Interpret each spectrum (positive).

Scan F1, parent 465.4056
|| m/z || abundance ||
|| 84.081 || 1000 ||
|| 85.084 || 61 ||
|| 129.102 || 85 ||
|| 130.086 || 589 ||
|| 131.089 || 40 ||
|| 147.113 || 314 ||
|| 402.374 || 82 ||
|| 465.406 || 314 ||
The ion is C28H53N2O3+. Confidence 0.99. It comes off at 7.6 min.
Peaks: 465.406 = precursor; 402.374 = C27H48NO+ (loss of CH5NO2); 147.113 = C6H15N2O2+; 130.086 = C6H12NO2+; 129.102 = C6H13N2O+; 84.081 = C5H10N+

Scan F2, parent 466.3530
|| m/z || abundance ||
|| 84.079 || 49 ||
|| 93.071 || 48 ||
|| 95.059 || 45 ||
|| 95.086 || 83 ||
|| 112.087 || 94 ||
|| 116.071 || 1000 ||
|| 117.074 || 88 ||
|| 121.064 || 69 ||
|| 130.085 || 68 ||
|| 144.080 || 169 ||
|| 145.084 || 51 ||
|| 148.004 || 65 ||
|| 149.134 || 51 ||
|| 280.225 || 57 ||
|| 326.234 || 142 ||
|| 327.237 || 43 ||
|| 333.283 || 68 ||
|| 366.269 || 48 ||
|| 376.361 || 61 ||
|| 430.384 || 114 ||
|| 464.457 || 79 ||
The ion is C27H48NO5+. Confidence 0.96. It comes off at 7.4 min.
Peaks: 326.234 = C18H32NO4+ (loss of C9H16O); 149.134 = C11H17+; 116.071 = C5H10NO2+; 95.086 = C7H11+; 93.071 = C7H9+

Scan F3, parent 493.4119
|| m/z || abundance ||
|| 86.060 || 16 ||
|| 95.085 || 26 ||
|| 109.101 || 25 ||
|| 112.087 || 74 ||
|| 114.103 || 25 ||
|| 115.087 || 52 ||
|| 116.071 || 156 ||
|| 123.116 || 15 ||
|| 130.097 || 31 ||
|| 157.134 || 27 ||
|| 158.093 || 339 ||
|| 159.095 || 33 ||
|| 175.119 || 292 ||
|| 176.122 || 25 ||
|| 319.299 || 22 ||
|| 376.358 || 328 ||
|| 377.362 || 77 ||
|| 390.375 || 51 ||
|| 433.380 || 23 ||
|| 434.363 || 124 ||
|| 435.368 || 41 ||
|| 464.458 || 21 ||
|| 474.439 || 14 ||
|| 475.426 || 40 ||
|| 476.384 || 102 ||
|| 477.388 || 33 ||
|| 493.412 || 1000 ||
Ion C28H53N4O3+, likely [M+H]+ of C28H52N4O3; structure open. Confidence 0.98. It comes off at 7.3 min.
Peaks: 493.412 = precursor; 476.384 = C28H50N3O3+ (loss of NH3); 434.363 = C27H48NO3+ (loss of CH5N3); 433.380 = C27H49N2O2+ (loss of CH4N2O); 390.375 = C26H48NO+ (loss of C2H5N3O2); 376.358 = C25H46NO+ (loss of C3H7N3O2); 319.299 = C22H39O+ (loss of C6H14N4O2); 175.119 = C6H15N4O2+; 158.093 = C6H12N3O2+; 157.134 = C8H17N2O+; 130.097 = C5H12N3O+; 123.116 = C9H15+; 116.071 = C5H10NO2+; 115.087 = C5H11N2O+; 114.103 = C5H12N3+; 112.087 = C5H10N3+; 109.101 = C8H13+; 95.085 = C7H11+; 86.060 = C4H8NO+

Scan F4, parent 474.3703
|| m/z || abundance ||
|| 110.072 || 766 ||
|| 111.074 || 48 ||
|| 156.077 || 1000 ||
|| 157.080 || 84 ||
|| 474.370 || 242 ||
Ion C28H48N3O3+, likely [M+H]+ of C28H47N3O3; structure open. Class: Carboxylic acids and derivatives. Confidence 1.00. It comes off at 7.2 min.
Peaks: 474.370 = precursor; 156.077 = C6H10N3O2+; 110.072 = C5H8N3+
Possible structures for C28H47N3O3 [M+H]+ (probability): CCCCCCC=CCC=CCCCCCCCCCCC(=O)NC(Cc1ncc[nH]1)C(=O)O (in silico) (12%); something else (88%)

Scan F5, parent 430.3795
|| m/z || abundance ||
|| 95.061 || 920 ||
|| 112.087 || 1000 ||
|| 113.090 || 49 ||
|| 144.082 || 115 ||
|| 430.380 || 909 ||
Ion C27H48N3O+, likely [M+H]+ of C27H47N3O; structure open. Confidence 1.00. It comes off at 7.7 min.
Peaks: 430.380 = precursor; 112.087 = C5H10N3+; 95.061 = C5H7N2+
Possible structures for C27H47N3O [M+H]+ (probability): CCCCCCC=CCC=CCCCCCCCCCCC(=O)NCCc1ncc[nH]1 (in silico) (11%); something else (89%)

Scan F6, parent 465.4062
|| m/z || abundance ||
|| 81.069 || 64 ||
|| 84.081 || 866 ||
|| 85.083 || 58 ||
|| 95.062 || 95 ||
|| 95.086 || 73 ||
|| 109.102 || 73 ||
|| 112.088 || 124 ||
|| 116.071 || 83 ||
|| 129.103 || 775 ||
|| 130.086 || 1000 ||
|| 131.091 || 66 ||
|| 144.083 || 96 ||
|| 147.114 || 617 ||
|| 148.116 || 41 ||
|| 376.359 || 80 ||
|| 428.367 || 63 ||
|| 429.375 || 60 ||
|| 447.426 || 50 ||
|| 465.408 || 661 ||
Ion C28H53N2O3+, likely [M+H]+ of C28H52N2O3; structure open. Class: Carboxylic acids and derivatives. Confidence 0.95. It comes off at 7.2 min.
Peaks: 465.408 = precursor; 376.359 = C25H46NO+ (loss of C3H7NO2); 130.086 = C6H12NO2+; 129.103 = C6H13N2O+; 116.071 = C5H10NO2+; 109.102 = C8H13+; 95.086 = C7H11+; 84.081 = C5H10N+; 81.069 = C6H9+

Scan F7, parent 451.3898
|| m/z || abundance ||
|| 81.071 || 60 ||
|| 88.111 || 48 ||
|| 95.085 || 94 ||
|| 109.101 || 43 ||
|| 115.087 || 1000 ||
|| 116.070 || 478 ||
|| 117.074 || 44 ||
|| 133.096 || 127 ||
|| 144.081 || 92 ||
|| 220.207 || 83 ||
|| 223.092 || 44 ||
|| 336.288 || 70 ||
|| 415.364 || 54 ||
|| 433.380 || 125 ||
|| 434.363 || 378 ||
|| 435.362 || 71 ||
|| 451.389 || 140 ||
Ion C27H51N2O3+, likely [M+H]+ of C27H50N2O3; structure open. Class: Carboxylic acids and derivatives. Confidence 0.96. It comes off at 7.2 min.
Peaks: 451.389 = precursor; 434.363 = C27H48NO3+ (loss of NH3); 433.380 = C27H49N2O2+ (loss of H2O); 133.096 = C5H13N2O2+; 116.070 = C5H10NO2+; 115.087 = C5H11N2O+; 109.101 = C8H13+; 95.085 = C7H11+; 81.071 = C6H9+

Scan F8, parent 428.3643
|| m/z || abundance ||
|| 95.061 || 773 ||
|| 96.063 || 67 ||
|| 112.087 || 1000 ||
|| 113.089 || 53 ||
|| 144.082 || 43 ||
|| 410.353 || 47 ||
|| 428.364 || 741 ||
The ion is C27H46N3O+. Class: Fatty Acyls. Confidence 1.00. It comes off at 6.4 min.
Peaks: 428.364 = precursor; 410.353 = C27H44N3+ (loss of H2O); 112.087 = C5H10N3+; 95.061 = C5H7N2+

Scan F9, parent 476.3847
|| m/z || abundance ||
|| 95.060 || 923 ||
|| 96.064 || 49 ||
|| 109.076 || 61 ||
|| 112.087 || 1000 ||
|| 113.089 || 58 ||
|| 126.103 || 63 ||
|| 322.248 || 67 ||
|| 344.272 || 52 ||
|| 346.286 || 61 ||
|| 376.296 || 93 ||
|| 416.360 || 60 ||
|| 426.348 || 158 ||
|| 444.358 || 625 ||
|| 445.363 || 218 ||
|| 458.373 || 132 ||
The ion is C28H50N3O3+. Confidence 0.97. It comes off at 6.5 min.
Peaks: 444.358 = C27H46N3O2+ (loss of CH4O); 426.348 = C27H44N3O+ (loss of CH6O2); 376.296 = C22H38N3O2+ (loss of C6H12O); 346.286 = C21H36N3O+ (loss of C7H14O2); 126.103 = C6H12N3+; 112.087 = C5H10N3+; 109.076 = C6H9N2+; 95.060 = C5H7N2+

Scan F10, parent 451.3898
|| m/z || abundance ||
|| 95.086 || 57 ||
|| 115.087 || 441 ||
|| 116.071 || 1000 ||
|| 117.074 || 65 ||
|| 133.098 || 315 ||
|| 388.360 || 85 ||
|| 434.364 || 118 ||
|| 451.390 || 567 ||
Ion C27H51N2O3+, likely [M+H]+ of C27H50N2O3; structure open. Class: Carboxylic acids and derivatives. Confidence 0.99. It comes off at 7.5 min.
Peaks: 451.390 = precursor; 434.364 = C27H48NO3+ (loss of NH3); 388.360 = C26H46NO+ (loss of CH5NO2); 133.098 = C5H13N2O2+; 116.071 = C5H10NO2+; 115.087 = C5H11N2O+; 95.086 = C7H11+

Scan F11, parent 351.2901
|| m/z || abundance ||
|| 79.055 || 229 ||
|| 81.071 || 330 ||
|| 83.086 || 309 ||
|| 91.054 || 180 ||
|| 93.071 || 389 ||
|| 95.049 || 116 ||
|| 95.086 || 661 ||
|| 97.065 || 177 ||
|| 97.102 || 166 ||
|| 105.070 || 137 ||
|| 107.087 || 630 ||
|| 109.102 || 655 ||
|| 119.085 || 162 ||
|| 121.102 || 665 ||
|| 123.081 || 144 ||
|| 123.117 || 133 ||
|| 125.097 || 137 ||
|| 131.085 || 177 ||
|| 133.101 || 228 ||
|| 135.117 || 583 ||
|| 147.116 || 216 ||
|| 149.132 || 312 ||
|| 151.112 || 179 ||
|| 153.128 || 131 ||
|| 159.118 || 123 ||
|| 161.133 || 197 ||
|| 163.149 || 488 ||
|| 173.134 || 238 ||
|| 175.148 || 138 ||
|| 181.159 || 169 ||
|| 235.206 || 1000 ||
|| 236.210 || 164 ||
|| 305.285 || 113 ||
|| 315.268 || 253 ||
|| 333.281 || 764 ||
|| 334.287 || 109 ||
Level 3: related to FA 18:3;O, with +C4H8 (+56.0626 Da). 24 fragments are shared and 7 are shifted. That gives C22H38O3 ([M+H]+). The formula is firmer than the structure. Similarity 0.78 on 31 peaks. It comes off at 7.6 min.
Peaks: 333.281 = C22H37O2+ (loss of H2O); 235.206 = C16H27O+ (loss of C6H12O2); 175.148 = C13H19+ (loss of C9H20O3); 163.149 = C12H19+ (loss of C10H20O3); 161.133 = C12H17+ (loss of C10H22O3); 153.128 = C10H17O+ (loss of C12H22O2); 151.112 = C10H15O+; 149.132 = C11H17+; 147.116 = C11H15+; 135.117 = C10H15+; 133.101 = C10H13+; 123.117 = C9H15+; 121.102 = C9H13+; 119.085 = C9H11+; 109.102 = C8H13+; 107.087 = C8H11+; 105.070 = C8H9+; 97.102 = C7H13+; 97.065 = C6H9O+; 95.086 = C7H11+; 95.049 = C6H7O+; 93.071 = C7H9+; 91.054 = C7H7+; 83.086 = C6H11+; 81.071 = C6H9+; 79.055 = C6H7+

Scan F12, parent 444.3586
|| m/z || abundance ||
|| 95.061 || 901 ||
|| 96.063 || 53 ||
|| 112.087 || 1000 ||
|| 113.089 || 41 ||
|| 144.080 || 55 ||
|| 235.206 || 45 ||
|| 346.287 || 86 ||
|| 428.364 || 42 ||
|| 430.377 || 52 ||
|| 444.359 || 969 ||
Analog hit: *NCCc1ncc[nH]1 with * = one 22:3 acyl chain | [M+H]+ | delta +15.9949 | +O. 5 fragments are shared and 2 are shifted. So [M+H]+ of C27H45N3O2. Reads as an extra oxygen (hydroxylated or oxidized form). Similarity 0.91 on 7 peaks. It comes off at 6.6 min.
Peaks: 444.359 = precursor; 112.087 = C5H10N3+; 95.061 = C5H7N2+

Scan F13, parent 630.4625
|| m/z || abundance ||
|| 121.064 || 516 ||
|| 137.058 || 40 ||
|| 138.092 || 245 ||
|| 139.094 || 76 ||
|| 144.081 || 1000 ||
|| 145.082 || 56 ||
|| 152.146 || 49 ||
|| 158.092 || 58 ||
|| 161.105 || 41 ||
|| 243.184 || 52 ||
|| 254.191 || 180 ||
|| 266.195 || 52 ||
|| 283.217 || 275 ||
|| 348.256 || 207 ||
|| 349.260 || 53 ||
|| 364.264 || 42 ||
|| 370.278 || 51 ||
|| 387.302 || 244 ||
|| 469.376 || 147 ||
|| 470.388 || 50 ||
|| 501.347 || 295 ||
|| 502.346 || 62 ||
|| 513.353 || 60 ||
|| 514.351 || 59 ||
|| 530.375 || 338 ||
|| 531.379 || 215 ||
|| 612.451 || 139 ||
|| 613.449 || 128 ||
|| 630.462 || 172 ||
Level 4: C33H56FN9O2 | [M+H]+. It comes off at 6.7 min.
Peaks: 630.462 = precursor; 612.451 = C33H55FN9O+ (loss of H2O); 501.347 = C26H42FN8O+ (loss of C7H15NO); 387.302 = C24H39N2O2+; 348.256 = C19H31FN5+; 283.217 = C19H27N2+; 158.092 = C6H12N3O2+

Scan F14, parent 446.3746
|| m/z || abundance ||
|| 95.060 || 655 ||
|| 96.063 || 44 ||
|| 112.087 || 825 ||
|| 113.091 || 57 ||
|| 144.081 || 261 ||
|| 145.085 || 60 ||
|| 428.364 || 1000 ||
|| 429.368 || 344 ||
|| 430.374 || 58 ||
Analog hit: *NCCc1ncc[nH]1 with * = one 22:3 acyl chain | [M+H]+ | delta +18.0106 | +H2O. (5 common, 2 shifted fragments) Ion formula C27H48N3O2+. The link is tentative. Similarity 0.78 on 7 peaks. It comes off at 6.4 min.
Peaks: 428.364 = C27H46N3O+ (loss of H2O); 112.087 = C5H10N3+; 95.060 = C5H7N2+

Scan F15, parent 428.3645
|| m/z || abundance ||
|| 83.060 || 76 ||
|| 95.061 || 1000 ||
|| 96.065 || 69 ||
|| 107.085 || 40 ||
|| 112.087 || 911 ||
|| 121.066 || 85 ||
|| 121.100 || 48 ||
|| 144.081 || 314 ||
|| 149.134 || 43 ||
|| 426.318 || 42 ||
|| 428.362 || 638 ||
Ion C27H46N3O+, likely [M+H]+ of C27H45N3O; structure open. Class: Fatty Acyls. Confidence 0.97. It comes off at 7.3 min.
Peaks: 428.362 = precursor; 121.066 = C8H9O+; 112.087 = C5H10N3+; 107.085 = C8H11+; 95.061 = C5H7N2+; 83.060 = C4H7N2+
Possible structures for C27H45N3O [M+H]+ (probability): histamine-C22:3, CCC=CCC=CCC=CCCCCCCCCCCCC(=O)NCCc1ncc[nH]1 (30%); something else (70%)

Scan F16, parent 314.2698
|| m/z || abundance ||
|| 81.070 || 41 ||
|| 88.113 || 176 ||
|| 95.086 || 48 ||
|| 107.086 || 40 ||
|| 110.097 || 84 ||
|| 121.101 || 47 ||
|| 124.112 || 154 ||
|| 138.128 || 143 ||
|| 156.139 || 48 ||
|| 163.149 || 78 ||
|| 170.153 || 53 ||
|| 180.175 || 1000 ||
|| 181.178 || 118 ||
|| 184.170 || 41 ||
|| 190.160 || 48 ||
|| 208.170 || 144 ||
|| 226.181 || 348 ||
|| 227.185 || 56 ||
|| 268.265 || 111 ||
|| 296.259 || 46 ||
Ion C18H36NO3+, likely [M+H]+ of C18H35NO3; structure open. Confidence 1.00. It comes off at 6.7 min.
Peaks: 296.259 = C18H34NO2+ (loss of H2O); 268.265 = C17H34NO+ (loss of CH2O2); 226.181 = C13H24NO2+ (loss of C5H12O); 184.170 = C11H22NO+ (loss of C7H14O2); 180.175 = C12H22N+ (loss of C6H14O3); 170.153 = C10H20NO+ (loss of C8H16O2); 163.149 = C12H19+ (loss of C6H17NO3); 156.139 = C9H18NO+ (loss of C9H18O2); 138.128 = C9H16N+ (loss of C9H20O3); 124.112 = C8H14N+ (loss of C10H22O3); 121.101 = C9H13+ (loss of C9H23NO3); 110.097 = C7H12N+; 107.086 = C8H11+; 95.086 = C7H11+; 88.113 = C5H14N+; 81.070 = C6H9+
Possible structures for C18H35NO3 [M+H]+ (probability): CCCCCNC(=O)CCCCCCCCCCCC(=O)O (in silico) (8%); CCC(C)CNC(=O)CCCCCCCCCCCC(=O)O (in silico) (6%); something else (86%)

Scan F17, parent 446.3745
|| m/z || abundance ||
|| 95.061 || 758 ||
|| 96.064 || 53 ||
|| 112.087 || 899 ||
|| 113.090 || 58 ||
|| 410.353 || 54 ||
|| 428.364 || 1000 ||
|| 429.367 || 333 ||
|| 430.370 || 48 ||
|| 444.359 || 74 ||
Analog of *NCCc1ncc[nH]1 with * = one 22:3 acyl chain; mass difference +18.0106, +H2O. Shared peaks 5, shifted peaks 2. That gives C27H48N3O2+. Probably water added: a hydrated form, or a less dehydrated ion of the same compound; the site is not known. The formula is firmer than the structure. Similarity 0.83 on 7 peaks. It comes off at 6.4 min.
Peaks: 428.364 = C27H46N3O+ (loss of H2O); 410.353 = C27H44N3+ (loss of 2 H2O); 112.087 = C5H10N3+; 95.061 = C5H7N2+

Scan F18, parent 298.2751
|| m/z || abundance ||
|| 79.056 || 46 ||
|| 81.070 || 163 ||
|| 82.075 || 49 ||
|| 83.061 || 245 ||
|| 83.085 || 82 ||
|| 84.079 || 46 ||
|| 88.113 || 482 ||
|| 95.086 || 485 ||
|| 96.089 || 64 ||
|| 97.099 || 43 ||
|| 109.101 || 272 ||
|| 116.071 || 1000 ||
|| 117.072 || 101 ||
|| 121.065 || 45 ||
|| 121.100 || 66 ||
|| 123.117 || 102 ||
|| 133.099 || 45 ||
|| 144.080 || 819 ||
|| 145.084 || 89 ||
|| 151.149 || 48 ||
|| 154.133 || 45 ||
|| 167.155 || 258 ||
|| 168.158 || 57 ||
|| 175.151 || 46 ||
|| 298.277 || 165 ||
The ion is C18H36NO2+. Confidence 0.98. It comes off at 7.2 min.
Peaks: 298.277 = precursor; 151.149 = C11H19+ (loss of C7H17NO2); 123.117 = C9H15+ (loss of C9H21NO2); 121.065 = C8H9O+ (loss of C10H27NO); 116.071 = C5H10NO2+ (loss of C13H26); 109.101 = C8H13+ (loss of C10H23NO2); 95.086 = C7H11+; 83.085 = C6H11+; 81.070 = C6H9+

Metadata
Instrument: maXis
Sample: method: LC-MS/MS positive mode, maXis Q-ToF; run type: standard; material: synthetic N-acyl amide mixture from C22:2 fatty acid
Project: Synthetic mixtures of acyl amides
